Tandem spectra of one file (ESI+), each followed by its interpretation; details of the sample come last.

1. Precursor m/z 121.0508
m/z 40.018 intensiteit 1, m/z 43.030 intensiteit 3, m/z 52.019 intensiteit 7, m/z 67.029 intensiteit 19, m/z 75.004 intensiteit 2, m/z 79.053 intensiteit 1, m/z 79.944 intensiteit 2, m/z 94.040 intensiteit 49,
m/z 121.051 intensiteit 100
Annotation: [M+H]+ of Purine (C5H4N4); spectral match. c1nc2cncnc2[nH]1. Class: Imidazopyrimidines. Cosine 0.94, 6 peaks.
Assigned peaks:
- 121.051: C5H5N4+ precursor
- 94.040: C4H4N3+
- 67.029: C3H3N2+
- 52.019: C3H2N+
- 40.018: C2H2N+

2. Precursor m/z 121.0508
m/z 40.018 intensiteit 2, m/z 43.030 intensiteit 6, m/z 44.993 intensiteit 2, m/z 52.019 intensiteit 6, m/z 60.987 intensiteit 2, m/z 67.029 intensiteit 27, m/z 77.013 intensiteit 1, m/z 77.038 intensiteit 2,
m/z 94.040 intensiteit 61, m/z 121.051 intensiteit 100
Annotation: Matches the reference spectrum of Purine. Formula C5H4N4, ion [M+H]+, structure c1ncc2nc[nH]c2n1. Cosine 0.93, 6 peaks.
Assigned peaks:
- 121.051: C5H5N4+ precursor
- 94.040: C4H4N3+
- 77.013: C4HN2+
- 67.029: C3H3N2+
- 52.019: C3H2N+
- 40.018: C2H2N+

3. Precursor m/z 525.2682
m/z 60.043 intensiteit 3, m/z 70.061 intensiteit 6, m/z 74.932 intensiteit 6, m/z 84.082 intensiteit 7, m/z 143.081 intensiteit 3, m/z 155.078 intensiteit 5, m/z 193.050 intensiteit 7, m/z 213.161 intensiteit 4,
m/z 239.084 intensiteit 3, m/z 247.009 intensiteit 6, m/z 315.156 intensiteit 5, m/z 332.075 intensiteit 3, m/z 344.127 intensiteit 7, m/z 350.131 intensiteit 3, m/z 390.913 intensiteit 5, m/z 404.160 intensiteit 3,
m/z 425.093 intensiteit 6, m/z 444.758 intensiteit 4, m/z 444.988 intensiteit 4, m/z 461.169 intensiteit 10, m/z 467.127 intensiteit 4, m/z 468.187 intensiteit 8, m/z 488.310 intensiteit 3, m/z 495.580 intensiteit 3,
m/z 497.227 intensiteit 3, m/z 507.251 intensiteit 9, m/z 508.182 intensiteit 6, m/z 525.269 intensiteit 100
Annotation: Unassigned.

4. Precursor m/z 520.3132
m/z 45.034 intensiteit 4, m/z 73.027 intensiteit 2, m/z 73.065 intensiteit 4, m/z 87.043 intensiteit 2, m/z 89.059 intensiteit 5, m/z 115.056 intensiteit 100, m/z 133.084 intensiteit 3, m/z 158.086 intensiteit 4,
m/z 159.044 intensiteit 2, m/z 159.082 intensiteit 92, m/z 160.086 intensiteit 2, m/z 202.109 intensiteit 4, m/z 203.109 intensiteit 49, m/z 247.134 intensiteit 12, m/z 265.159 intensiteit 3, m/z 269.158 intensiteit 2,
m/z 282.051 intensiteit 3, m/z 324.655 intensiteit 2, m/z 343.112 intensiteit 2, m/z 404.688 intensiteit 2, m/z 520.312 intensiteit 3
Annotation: No annotation.

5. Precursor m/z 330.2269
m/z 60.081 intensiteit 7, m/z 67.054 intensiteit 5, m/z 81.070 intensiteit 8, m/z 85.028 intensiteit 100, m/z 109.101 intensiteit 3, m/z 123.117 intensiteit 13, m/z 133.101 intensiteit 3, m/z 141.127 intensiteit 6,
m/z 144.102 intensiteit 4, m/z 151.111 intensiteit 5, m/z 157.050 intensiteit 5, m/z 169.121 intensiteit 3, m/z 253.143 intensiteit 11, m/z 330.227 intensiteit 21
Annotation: acylcarnitine; CAR 10:1;O; C17H31NO5; [M+H]+.
Assigned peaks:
- 330.227: C17H32NO5+ precursor
- 253.143: C14H21O4+
- 157.050: C7H9O4+
- 151.111: C10H15O+
- 144.102: C7H14NO2+
- 141.127: C9H17O+
- 123.117: C9H15+
- 85.028: C4H5O2+
- 81.070: C6H9+
- 67.054: C5H7+
- 60.081: C3H10N+

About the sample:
Sample origin: Homo sapiens
Mass spectrometer: 6545 Q-TOF LC/MS
This injection: dose: 20 uL injection
Data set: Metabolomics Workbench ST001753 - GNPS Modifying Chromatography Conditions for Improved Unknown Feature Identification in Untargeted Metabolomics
